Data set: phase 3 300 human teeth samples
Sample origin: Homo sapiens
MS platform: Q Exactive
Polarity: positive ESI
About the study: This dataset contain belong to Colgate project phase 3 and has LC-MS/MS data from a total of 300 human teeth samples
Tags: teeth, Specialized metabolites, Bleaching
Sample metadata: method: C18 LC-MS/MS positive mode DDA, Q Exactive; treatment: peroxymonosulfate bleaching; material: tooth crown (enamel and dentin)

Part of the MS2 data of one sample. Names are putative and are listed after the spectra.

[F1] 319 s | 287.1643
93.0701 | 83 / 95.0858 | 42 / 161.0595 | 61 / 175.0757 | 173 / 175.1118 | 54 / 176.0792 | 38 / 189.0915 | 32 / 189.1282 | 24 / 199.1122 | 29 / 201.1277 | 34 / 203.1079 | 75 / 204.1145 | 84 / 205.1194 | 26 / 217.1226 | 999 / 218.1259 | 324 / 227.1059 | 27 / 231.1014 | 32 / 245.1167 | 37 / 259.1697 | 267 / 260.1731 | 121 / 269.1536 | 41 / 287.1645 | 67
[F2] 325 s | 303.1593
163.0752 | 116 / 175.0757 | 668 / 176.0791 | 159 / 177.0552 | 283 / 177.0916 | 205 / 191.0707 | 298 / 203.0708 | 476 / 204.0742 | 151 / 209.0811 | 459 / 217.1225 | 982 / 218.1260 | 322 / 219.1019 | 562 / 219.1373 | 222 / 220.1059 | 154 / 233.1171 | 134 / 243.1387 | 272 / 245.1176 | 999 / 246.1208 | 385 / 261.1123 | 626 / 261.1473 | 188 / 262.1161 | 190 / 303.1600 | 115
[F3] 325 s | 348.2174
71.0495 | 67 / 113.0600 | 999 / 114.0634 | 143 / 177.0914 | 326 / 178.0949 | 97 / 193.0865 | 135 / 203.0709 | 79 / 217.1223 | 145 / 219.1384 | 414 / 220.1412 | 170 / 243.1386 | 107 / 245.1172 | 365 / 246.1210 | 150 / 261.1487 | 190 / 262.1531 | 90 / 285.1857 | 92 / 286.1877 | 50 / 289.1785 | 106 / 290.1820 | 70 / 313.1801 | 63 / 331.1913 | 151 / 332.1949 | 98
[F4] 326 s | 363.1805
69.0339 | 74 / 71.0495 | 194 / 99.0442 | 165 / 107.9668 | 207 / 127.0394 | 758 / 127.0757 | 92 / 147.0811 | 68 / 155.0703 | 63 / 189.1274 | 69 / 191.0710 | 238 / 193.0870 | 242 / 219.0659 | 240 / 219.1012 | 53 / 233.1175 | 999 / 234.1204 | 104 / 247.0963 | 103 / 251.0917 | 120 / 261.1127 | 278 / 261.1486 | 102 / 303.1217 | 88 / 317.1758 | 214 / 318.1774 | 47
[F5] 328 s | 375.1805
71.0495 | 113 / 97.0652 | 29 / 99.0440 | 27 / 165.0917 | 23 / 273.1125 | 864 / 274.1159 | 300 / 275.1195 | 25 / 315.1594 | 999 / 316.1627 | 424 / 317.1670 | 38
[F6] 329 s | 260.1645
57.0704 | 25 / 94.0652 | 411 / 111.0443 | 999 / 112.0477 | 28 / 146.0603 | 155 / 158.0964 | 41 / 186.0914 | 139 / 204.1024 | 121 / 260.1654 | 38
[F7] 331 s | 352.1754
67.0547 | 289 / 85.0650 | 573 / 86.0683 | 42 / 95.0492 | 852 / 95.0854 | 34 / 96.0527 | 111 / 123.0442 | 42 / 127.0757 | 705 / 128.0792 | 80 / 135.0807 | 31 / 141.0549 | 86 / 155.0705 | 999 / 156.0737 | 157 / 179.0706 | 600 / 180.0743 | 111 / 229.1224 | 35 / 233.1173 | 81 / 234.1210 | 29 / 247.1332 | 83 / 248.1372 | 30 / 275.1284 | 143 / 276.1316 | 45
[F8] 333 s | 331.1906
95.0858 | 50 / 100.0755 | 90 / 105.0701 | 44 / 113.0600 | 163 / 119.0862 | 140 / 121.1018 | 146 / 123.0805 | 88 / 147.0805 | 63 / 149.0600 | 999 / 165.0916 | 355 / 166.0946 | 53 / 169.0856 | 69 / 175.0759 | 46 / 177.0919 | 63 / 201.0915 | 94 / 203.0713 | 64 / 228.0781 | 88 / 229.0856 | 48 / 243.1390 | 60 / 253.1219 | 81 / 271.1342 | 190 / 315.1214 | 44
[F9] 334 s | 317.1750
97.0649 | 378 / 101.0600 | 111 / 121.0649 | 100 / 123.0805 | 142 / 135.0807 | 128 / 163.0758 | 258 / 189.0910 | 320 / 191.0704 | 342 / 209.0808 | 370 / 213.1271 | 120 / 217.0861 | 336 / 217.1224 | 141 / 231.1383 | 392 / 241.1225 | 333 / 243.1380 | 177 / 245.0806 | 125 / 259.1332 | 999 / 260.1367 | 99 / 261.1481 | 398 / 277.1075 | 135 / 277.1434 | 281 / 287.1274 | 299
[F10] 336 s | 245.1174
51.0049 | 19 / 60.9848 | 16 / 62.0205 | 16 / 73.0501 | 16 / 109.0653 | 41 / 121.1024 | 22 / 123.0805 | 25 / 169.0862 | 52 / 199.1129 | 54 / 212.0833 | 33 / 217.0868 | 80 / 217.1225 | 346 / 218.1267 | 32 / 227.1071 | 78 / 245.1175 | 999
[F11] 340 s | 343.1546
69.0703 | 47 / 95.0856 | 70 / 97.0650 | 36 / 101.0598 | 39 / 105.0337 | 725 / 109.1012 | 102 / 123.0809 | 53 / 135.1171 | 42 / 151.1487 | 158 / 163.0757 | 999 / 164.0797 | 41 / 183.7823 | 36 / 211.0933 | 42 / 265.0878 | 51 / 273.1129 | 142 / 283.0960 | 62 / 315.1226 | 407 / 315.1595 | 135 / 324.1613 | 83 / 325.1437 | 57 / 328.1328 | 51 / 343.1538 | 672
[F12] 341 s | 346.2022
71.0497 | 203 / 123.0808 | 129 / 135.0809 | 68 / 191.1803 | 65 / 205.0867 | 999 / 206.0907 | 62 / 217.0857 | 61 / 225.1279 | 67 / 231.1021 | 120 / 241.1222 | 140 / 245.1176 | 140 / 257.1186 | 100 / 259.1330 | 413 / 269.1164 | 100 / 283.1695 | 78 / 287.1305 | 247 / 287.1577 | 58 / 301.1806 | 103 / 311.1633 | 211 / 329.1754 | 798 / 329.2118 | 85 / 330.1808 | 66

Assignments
F1 (287.1643): Ion formula C18H23O3+; adduct and structure open. (p = 0.99).
Peaks:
  m/z 93.0701 C7H9+
  m/z 95.0858 C7H11+
  m/z 161.0595 C10H9O2+
  m/z 175.0757 C11H11O2+
  m/z 175.1118 C12H15O+
  m/z 203.1079 C13H15O2+
  m/z 217.1226 C14H17O2+
  m/z 259.1697 C17H23O2+
  m/z 269.1536 C18H21O2+
  m/z 287.1645 C18H23O3+ (precursor)
F2 (303.1593): Ion formula C18H23O4+; adduct and structure open. (p = 0.98).
Peaks:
  m/z 163.0752 C10H11O2+
  m/z 175.0757 C11H11O2+
  m/z 177.0552 C10H9O3+
  m/z 177.0916 C11H13O2+
  m/z 191.0707 C11H11O3+
  m/z 203.0708 C12H11O3+
  m/z 209.0811 C11H13O4+
  m/z 217.1225 C14H17O2+
  m/z 219.1019 C13H15O3+
  m/z 219.1373 C14H19O2+
  m/z 233.1171 C14H17O3+
  m/z 243.1387 C16H19O2+
  m/z 245.1176 C15H17O3+
  m/z 261.1123 C15H17O4+
  m/z 303.1600 C18H23O4+ (precursor)
F3 (348.2174): Ion C20H30NO4+, likely [M+NH4]+ of C20H26O4; structure open.
Peaks:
  m/z 71.0495 C4H7O+
  m/z 113.0600 C6H9O2+
  m/z 177.0914 C11H13O2+
  m/z 193.0865 C11H13O3+
  m/z 203.0709 C12H11O3+
  m/z 217.1223 C14H17O2+
  m/z 219.1384 C14H19O2+
  m/z 243.1386 C16H19O2+
  m/z 245.1172 C15H17O3+
  m/z 261.1487 C16H21O3+
  m/z 285.1857 C19H25O2+
  m/z 313.1801 C20H25O3+
  m/z 331.1913 C20H27O4+
F4 (363.1805): Ion C20H27O6+, likely [M+H]+ of C20H26O6; structure open.
Peaks:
  m/z 69.0339 C4H5O+
  m/z 71.0495 C4H7O+
  m/z 99.0442 C5H7O2+
  m/z 127.0394 C6H7O3+
  m/z 127.0757 C7H11O2+
  m/z 147.0811 C10H11O+
  m/z 155.0703 C8H11O3+
  m/z 189.1274 C13H17O+
  m/z 191.0710 C11H11O3+
  m/z 193.0870 C11H13O3+
  m/z 219.0659 C12H11O4+
  m/z 219.1012 C13H15O3+
  m/z 233.1175 C14H17O3+
  m/z 247.0963 C14H15O4+
  m/z 251.0917 C13H15O5+
  m/z 261.1127 C15H17O4+
  m/z 261.1486 C16H21O3+
  m/z 303.1217 C17H19O5+
  m/z 317.1758 C19H25O4+
F5 (375.1805): Ion C21H27O6+, likely [M+H]+ of C21H26O6; structure open. (p = 0.98).
Peaks:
  m/z 71.0495 C4H7O+
  m/z 273.1125 C16H17O4+
  m/z 315.1594 C19H23O4+
F6 (260.1645): Ion C16H22NO2+, likely [M+H]+ of C16H21NO2; structure open. Class: Benzene and substituted derivatives. (p = 0.88).
Peaks:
  m/z 94.0652 C6H8N+
  m/z 111.0443 C6H7O2+
  m/z 146.0603 C9H8NO+
  m/z 158.0964 C11H12N+
  m/z 186.0914 C12H12NO+
  m/z 204.1024 C12H14NO2+
  m/z 260.1654 C16H22NO2+ (precursor)
F7 (352.1754): Ion C18H26NO6+, likely [M+NH4]+ of C18H22O6; structure open. (p = 0.97).
Peaks:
  m/z 67.0547 C5H7+
  m/z 85.0650 C5H9O+
  m/z 95.0492 C6H7O+
  m/z 123.0442 C7H7O2+
  m/z 127.0757 C7H11O2+
  m/z 141.0549 C7H9O3+
  m/z 155.0705 C8H11O3+
  m/z 179.0706 C10H11O3+
  m/z 233.1173 C14H17O3+
  m/z 247.1332 C15H19O3+
  m/z 275.1284 C16H19O4+
F8 (331.1906): Ion formula C20H27O4+; adduct and structure open. (p = 1.00).
Peaks:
  m/z 95.0858 C7H11+
  m/z 105.0701 C8H9+
  m/z 113.0600 C6H9O2+
  m/z 119.0862 C9H11+
  m/z 121.1018 C9H13+
  m/z 147.0805 C10H11O+
  m/z 149.0600 C9H9O2+
  m/z 165.0916 C10H13O2+
  m/z 169.0856 C9H13O3+
  m/z 175.0759 C11H11O2+
  m/z 177.0919 C11H13O2+
  m/z 201.0915 C13H13O2+
  m/z 203.0713 C12H11O3+
  m/z 229.0856 C14H13O3+
  m/z 243.1390 C16H19O2+
  m/z 253.1219 C17H17O2+
  m/z 271.1342 C17H19O3+
F9 (317.1750): Ion formula C19H25O4+; adduct and structure open. (p = 0.98).
Peaks:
  m/z 97.0649 C6H9O+
  m/z 101.0600 C5H9O2+
  m/z 121.0649 C8H9O+
  m/z 135.0807 C9H11O+
  m/z 163.0758 C10H11O2+
  m/z 189.0910 C12H13O2+
  m/z 191.0704 C11H11O3+
  m/z 209.0808 C11H13O4+
  m/z 213.1271 C15H17O+
  m/z 217.0861 C13H13O3+
  m/z 217.1224 C14H17O2+
  m/z 231.1383 C15H19O2+
  m/z 241.1225 C16H17O2+
  m/z 243.1380 C16H19O2+
  m/z 245.0806 C14H13O4+
  m/z 259.1332 C16H19O3+
  m/z 261.1481 C16H21O3+
  m/z 277.1434 C16H21O4+
  m/z 287.1274 C17H19O4+
F10 (245.1174): Ion formula C15H17O3+; adduct and structure open.
Peaks:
  m/z 109.0653 C7H9O+
  m/z 121.1024 C9H13+
  m/z 169.0862 C9H13O3+
  m/z 199.1129 C14H15O+
  m/z 217.0868 C13H13O3+
  m/z 217.1225 C14H17O2+
  m/z 227.1071 C15H15O2+
  m/z 245.1175 C15H17O3+ (precursor)
F11 (343.1546): Ion formula C20H23O5+; adduct and structure open. Class: Benzene and substituted derivatives.
Peaks:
  m/z 69.0703 C5H9+
  m/z 95.0856 C7H11+
  m/z 105.0337 C7H5O+
  m/z 109.1012 C8H13+
  m/z 135.1171 C10H15+
  m/z 163.0757 C10H11O2+
  m/z 265.0878 C17H13O3+
  m/z 273.1129 C16H17O4+
  m/z 283.0960 C17H15O4+
  m/z 315.1226 C18H19O5+
  m/z 315.1595 C19H23O4+
  m/z 325.1437 C20H21O4+
  m/z 343.1538 C20H23O5+ (precursor)
F12 (346.2022): Ion C20H28NO4+, likely [M+NH4]+ of C20H24O4; structure open.
Peaks:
  m/z 71.0497 C4H7O+
  m/z 135.0809 C9H11O+
  m/z 191.1803 C14H23+
  m/z 205.0867 C12H13O3+
  m/z 217.0857 C13H13O3+
  m/z 225.1279 C16H17O+
  m/z 231.1021 C14H15O3+
  m/z 241.1222 C16H17O2+
  m/z 245.1176 C15H17O3+
  m/z 257.1186 C16H17O3+
  m/z 259.1330 C16H19O3+
  m/z 269.1164 C17H17O3+
  m/z 283.1695 C19H23O2+
  m/z 301.1806 C19H25O3+
  m/z 311.1633 C20H23O3+
  m/z 329.1754 C20H25O4+
